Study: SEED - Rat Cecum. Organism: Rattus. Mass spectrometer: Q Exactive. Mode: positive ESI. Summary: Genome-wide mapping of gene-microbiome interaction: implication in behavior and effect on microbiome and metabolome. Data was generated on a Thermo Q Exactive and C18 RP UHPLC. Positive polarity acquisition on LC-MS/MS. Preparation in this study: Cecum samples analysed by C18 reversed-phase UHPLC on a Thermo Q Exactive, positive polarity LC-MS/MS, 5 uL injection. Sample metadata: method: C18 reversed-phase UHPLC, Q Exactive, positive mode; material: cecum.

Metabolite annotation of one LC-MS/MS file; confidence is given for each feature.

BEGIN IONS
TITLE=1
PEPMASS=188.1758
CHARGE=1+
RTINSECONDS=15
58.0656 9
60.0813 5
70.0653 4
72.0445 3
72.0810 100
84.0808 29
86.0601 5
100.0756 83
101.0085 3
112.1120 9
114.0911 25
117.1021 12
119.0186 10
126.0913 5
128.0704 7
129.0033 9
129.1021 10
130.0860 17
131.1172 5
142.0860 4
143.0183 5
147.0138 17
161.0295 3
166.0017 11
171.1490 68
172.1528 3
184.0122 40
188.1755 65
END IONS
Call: C9H22N3O+; most likely C9H21N3O as [M+H]+. No structure assigned.
Possible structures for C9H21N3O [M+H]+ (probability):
N1-Acetylspermidine, CC(=O)NCCCNCCCCN, p=16%
not listed, p=84%
Assigned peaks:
188.1755 precursor
171.1490 C9H19N2O+ (loss of NH3)
131.1172 C6H15N2O+ (loss of C3H7N)
129.1021 C6H13N2O+ (loss of C3H9N)
117.1021 C5H13N2O+ (loss of C4H9N)
114.0911 C6H12NO+ (loss of C3H10N2)
112.1120 C7H14N+ (loss of C2H8N2O)
100.0756 C5H10NO+ (loss of C4H12N2)
86.0601 C4H8NO+ (loss of C5H14N2)
84.0808 C5H10N+ (loss of C4H12N2O)
72.0810 C4H10N+ (loss of C5H12N2O)
70.0653 C4H8N+ (loss of C5H14N2O)
60.0813 C3H10N+ (loss of C6H12N2O)
58.0656 C3H8N+ (loss of C6H14N2O)

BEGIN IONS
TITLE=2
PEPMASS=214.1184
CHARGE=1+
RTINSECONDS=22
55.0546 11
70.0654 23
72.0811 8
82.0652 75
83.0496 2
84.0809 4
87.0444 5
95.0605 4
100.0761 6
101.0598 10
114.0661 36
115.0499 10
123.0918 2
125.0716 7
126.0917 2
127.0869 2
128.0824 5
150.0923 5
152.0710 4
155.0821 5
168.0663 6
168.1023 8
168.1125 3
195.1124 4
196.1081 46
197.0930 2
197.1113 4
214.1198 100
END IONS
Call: The ion is C9H16N3O3+.
Assigned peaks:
214.1198 precursor
196.1081 C9H14N3O2+ (loss of H2O)
168.0663 C8H10NO3+ (loss of CH6N2)
155.0821 C7H11N2O2+ (loss of C2H5NO)
152.0710 C8H10NO2+ (loss of CH6N2O)
128.0824 C5H10N3O+ (loss of C4H6O2)
125.0716 C6H9N2O+ (loss of C3H7NO2)
115.0499 C4H7N2O2+ (loss of C5H9NO)
114.0661 C4H8N3O+ (loss of C5H8O2)
101.0598 C5H9O2+ (loss of C4H7N3O)
100.0761 C5H10NO+ (loss of C4H6N2O2)
95.0605 C5H7N2+ (loss of C4H9NO3)
87.0444 C4H7O2+ (loss of C5H9N3O)
84.0809 C5H10N+ (loss of C4H6N2O3)
82.0652 C5H8N+ (loss of C4H8N2O3)
72.0811 C4H10N+ (loss of C5H6N2O3)
70.0654 C4H8N+ (loss of C5H8N2O3)
55.0546 C4H7+ (loss of C5H9N3O3)

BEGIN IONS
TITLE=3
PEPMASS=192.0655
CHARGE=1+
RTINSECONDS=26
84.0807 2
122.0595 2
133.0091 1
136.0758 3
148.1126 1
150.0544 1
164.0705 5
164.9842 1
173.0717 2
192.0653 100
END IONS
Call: The ion is C10H10NO3+.
Assigned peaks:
192.0653 precursor
164.0705 C9H10NO2+ (loss of CO)
150.0544 C8H8NO2+ (loss of C2H2O)
136.0758 C8H10NO+ (loss of C2O2)
122.0595 C7H8NO+ (loss of C3H2O2)

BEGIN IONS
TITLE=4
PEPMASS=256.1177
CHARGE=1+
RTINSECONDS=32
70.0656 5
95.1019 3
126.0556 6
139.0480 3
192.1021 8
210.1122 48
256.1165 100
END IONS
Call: C12H18NO5+; most likely C12H17NO5 as [M+H]+. No structure assigned. Class: Carboxylic acids and derivatives.
Assigned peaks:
256.1165 precursor
210.1122 C11H16NO3+ (loss of CH2O2)
192.1021 C11H14NO2+ (loss of CH2O2 + H2O)
126.0556 C6H8NO2+ (loss of C6H10O3)
70.0656 C4H8N+ (loss of C8H10O5)

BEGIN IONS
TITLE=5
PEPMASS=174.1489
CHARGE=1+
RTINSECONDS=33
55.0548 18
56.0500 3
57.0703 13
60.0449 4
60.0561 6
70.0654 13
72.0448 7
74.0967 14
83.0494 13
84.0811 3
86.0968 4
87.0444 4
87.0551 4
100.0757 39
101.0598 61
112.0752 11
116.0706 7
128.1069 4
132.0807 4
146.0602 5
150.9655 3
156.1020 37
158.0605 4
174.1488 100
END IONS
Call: C9H20NO2+; most likely C9H19NO2 as [M+H]+. No structure assigned.
Assigned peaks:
174.1488 precursor
128.1069 C7H14NO+ (loss of C2H6O)
116.0706 C5H10NO2+ (loss of C4H10)
112.0752 C6H10NO+ (loss of C3H10O)
101.0598 C5H9O2+ (loss of C4H11N)
100.0757 C5H10NO+ (loss of C4H10O)
87.0444 C4H7O2+ (loss of C5H13N)
86.0968 C5H12N+ (loss of C4H8O2)
84.0811 C5H10N+ (loss of C4H10O2)
83.0494 C5H7O+ (loss of C4H13NO)
74.0967 C4H12N+ (loss of C5H8O2)
72.0448 C3H6NO+ (loss of C6H14O)
70.0654 C4H8N+ (loss of C5H12O2)
60.0449 C2H6NO+ (loss of C7H14O)
57.0703 C4H9+ (loss of C5H11NO2)
56.0500 C3H6N+ (loss of C6H14O2)
55.0548 C4H7+ (loss of C5H13NO2)

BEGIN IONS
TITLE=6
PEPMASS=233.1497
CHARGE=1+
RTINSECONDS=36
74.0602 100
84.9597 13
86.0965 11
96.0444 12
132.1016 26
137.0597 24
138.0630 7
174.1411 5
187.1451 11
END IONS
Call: C10H21N2O4+; most likely C10H20N2O4 as [M+H]+. No structure assigned.
Assigned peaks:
137.0597 C8H9O2+ (loss of C2H12N2O2)
132.1016 C6H14NO2+ (loss of C4H7NO2)
96.0444 C5H6NO+ (loss of C5H15NO3)
86.0965 C5H12N+ (loss of C5H9NO4)
74.0602 C3H8NO+ (loss of C7H13NO3)

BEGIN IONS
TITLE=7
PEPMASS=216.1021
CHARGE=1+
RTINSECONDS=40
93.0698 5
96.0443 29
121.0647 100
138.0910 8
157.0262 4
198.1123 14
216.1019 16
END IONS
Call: C13H14NO2+; most likely C13H13NO2 as [M+H]+. No structure assigned.
Assigned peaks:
216.1019 precursor
121.0647 C8H9O+ (loss of C5H5NO)
96.0443 C5H6NO+ (loss of C8H8O)
93.0698 C7H9+ (loss of C6H5NO2)

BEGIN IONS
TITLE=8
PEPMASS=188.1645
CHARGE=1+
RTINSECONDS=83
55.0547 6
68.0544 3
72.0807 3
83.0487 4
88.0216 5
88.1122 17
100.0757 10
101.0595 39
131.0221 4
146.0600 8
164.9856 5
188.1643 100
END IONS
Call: C10H22NO2+; most likely C10H21NO2 as [M+H]+. No structure assigned.
Assigned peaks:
188.1643 precursor
101.0595 C5H9O2+ (loss of C5H13N)
100.0757 C5H10NO+ (loss of C5H12O)
88.1122 C5H14N+ (loss of C5H8O2)
83.0487 C5H7O+ (loss of C5H15NO)
72.0807 C4H10N+ (loss of C6H12O2)
55.0547 C4H7+ (loss of C6H15NO2)

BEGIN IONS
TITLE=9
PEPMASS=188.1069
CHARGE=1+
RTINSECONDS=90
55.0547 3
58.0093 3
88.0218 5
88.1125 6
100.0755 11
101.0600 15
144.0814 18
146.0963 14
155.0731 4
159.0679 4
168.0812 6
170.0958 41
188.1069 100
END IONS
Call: The ion is C12H14NO+.
Assigned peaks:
188.1069 precursor
170.0958 C12H12N+ (loss of H2O)
159.0679 C10H9NO+•
155.0731 C11H9N+•
146.0963 C10H12N+ (loss of C2H2O)
144.0814 C10H10N+ (loss of C2H4O)
100.0755 C5H10NO+ (loss of C7H4)
55.0547 C4H7+ (loss of C8H7NO)

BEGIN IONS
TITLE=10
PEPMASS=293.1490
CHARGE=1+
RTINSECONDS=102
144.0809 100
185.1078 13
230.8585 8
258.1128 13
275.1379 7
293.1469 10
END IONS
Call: C15H21N2O4+; most likely C15H20N2O4 as [M+H]+. No structure assigned.
Possible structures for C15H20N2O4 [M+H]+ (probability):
2-[2-(1H-indol-3-yl)ethylamino]oxane-3,4,5-triol, OC1COC(NCCc2c[nH]c3ccccc23)C(O)C1O, p=8%
OCC(O)C(O)C(O)C1NCCc2c1[nH]c1ccccc21 (in silico), p=8%
not listed, p=84%
Assigned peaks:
293.1469 precursor
275.1379 C15H19N2O3+ (loss of H2O)
258.1128 C15H16NO3+ (loss of H2O + NH3)
185.1078 C12H13N2+ (loss of C3H8O4)
144.0809 C10H10N+ (loss of C5H11NO4)

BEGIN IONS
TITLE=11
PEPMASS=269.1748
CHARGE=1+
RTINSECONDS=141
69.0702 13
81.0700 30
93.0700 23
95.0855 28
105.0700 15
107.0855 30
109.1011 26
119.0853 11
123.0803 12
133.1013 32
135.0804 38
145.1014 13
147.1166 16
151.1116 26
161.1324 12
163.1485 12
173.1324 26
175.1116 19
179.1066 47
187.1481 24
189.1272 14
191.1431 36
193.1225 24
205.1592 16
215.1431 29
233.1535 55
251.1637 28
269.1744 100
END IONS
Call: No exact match. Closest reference: Verrucarol, CC1=CC2OC3CC(O)C(C)(C2(CO)CC1)C31CO1 ([M+H]+ 267.1591), shifted by +2.0157 (+H2). 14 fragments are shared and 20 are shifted. Ion C15H25O4+, neutral C15H24O4. The scaffold is a hypothesis.
Assigned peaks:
269.1744 precursor
251.1637 C15H23O3+ (loss of H2O)
233.1535 C15H21O2+ (loss of 2 H2O)
215.1431 C15H19O+ (loss of 3 H2O)
205.1592 C14H21O+ (loss of CH2O2 + H2O)
191.1431 C13H19O+ (loss of C2H6O3)
189.1272 C13H17O+ (loss of C2H8O3)
187.1481 C14H19+ (loss of CH6O4)
175.1116 C12H15O+ (loss of C3H10O3)
173.1324 C13H17+ (loss of C2H8O4)
163.1485 C12H19+ (loss of C3H6O4)
161.1324 C12H17+ (loss of C3H8O4)
147.1166 C11H15+ (loss of C4H10O4)
145.1014 C11H13+ (loss of C4H12O4)
135.0804 C9H11O+ (loss of C6H14O3)
133.1013 C10H13+ (loss of C5H12O4)
123.0803 C8H11O+ (loss of C7H14O3)
119.0853 C9H11+ (loss of C6H14O4)
109.1011 C8H13+ (loss of C7H12O4)
107.0855 C8H11+ (loss of C7H14O4)
105.0700 C8H9+ (loss of C7H16O4)
95.0855 C7H11+ (loss of C8H14O4)
93.0700 C7H9+ (loss of C8H16O4)
81.0700 C6H9+ (loss of C9H16O4)
69.0702 C5H9+

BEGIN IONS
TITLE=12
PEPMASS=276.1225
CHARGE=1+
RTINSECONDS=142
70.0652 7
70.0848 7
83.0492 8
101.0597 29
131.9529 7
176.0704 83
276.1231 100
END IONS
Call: The ion is C15H18NO4+.
Assigned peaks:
276.1231 precursor
176.0704 C10H10NO2+ (loss of C5H8O2)
101.0597 C5H9O2+ (loss of C10H9NO2)
83.0492 C5H7O+ (loss of C10H11NO3)
70.0652 C4H8N+

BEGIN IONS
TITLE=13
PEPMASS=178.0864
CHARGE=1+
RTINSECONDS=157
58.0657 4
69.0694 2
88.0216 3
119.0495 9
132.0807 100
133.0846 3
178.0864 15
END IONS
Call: C10H12NO2+; most likely C10H11NO2 as [M+H]+. No structure assigned.
Possible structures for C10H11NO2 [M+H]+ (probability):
1,2,3,4-Tetrahydroisoquinoline-3-carboxylic acid, O=C(O)C1Cc2ccccc2CN1, p=12%
O=C(O)C1NCCc2ccccc21, p=3%
not listed, p=85%
Assigned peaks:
178.0864 precursor
132.0807 C9H10N+ (loss of CH2O2)
119.0495 C8H7O+ (loss of C2H5NO)

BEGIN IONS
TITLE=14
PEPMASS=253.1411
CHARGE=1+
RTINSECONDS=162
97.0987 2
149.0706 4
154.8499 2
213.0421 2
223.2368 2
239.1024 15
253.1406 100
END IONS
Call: No confident match or formula.

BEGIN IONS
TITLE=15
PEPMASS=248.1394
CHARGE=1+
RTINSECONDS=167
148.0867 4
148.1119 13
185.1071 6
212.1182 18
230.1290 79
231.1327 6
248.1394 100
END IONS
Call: C13H18N3O2+; most likely C13H17N3O2 as [M+H]+. No structure assigned.
Possible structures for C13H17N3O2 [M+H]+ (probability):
OC12ONC(c3ccccn3)C1N1CCC2CC1, p=6%
5-[(3-cyano-4,6-dimethyl-2-pyridinyl)amino]pentanoic acid, Cc1cc(C)c(C#N)c(NCCCCC(=O)O)n1, p=4%
not listed, p=90%
Assigned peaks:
248.1394 precursor
230.1290 C13H16N3O+ (loss of H2O)
212.1182 C13H14N3+ (loss of 2 H2O)
185.1071 C12H13N2+ (loss of CH5NO2)
148.1119 C10H14N+ (loss of C3H4N2O2)
148.0867 C8H10N3+ (loss of C5H8O2)

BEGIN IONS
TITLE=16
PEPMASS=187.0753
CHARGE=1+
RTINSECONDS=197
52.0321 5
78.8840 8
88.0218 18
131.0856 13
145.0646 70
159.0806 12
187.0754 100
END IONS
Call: The ion is C12H11O2+.
Assigned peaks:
187.0754 precursor
159.0806 C11H11O+ (loss of CO)
145.0646 C10H9O+ (loss of C2H2O)
131.0856 C10H11+ (loss of C2O2)

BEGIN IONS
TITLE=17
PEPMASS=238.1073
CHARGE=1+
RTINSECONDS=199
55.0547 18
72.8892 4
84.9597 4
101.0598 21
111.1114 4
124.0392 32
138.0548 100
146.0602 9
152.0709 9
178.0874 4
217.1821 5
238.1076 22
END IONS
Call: C12H16NO4+; most likely C12H16NO4 as [M]+. No structure assigned.
Possible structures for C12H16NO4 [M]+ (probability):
COC(=O)c1ccc[n+](CCCCC(=O)O)c1 (in silico), p=19%
COC(=O)c1cccc[n+]1CCCCC(=O)O (in silico), p=4%
not listed, p=77%
Assigned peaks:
238.1076 precursor
152.0709 C8H10NO2+ (loss of C4H6O2)
146.0602 C9H8NO+ (loss of C3H8O3)
138.0548 C7H8NO2+ (loss of C5H8O2)
124.0392 C6H6NO2+ (loss of C6H10O2)
101.0598 C5H9O2+ (loss of C7H7NO2)
55.0547 C4H7+ (loss of C8H9NO4)

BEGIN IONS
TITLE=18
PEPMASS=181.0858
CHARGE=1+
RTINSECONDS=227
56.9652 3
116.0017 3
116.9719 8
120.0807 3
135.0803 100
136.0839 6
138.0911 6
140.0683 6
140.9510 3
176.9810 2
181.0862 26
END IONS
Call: C10H13O3+; most likely C10H12O3 as [M+H]+. No structure assigned.
Assigned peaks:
181.0862 precursor
135.0803 C9H11O+ (loss of CH2O2)

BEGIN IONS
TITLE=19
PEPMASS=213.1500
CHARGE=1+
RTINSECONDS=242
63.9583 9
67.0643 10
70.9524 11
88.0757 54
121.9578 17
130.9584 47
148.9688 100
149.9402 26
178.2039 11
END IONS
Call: No confident match or formula.

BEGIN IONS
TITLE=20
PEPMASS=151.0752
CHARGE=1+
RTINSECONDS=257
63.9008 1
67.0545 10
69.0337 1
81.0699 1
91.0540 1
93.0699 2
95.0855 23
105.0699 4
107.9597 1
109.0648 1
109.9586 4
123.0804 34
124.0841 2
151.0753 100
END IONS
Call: C9H11O2+; most likely C9H10O2 as [M+H]+. No structure assigned.
Possible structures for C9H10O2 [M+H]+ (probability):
2-Ethyl-4-(2-furanyl)-2-propenal, CCC(C=O)=Cc1ccco1, p=12%
2-methyl-3-(3-methylfuran-2-yl)prop-2-enal, CC(C=O)=Cc1occc1C, p=6%
not listed, p=82%
Assigned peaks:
151.0753 precursor
123.0804 C8H11O+ (loss of CO)
105.0699 C8H9+ (loss of CH2O2)
95.0855 C7H11+ (loss of C2O2)
93.0699 C7H9+ (loss of C2H2O2)
81.0699 C6H9+ (loss of C3H2O2)
67.0545 C5H7+ (loss of C4H4O2)
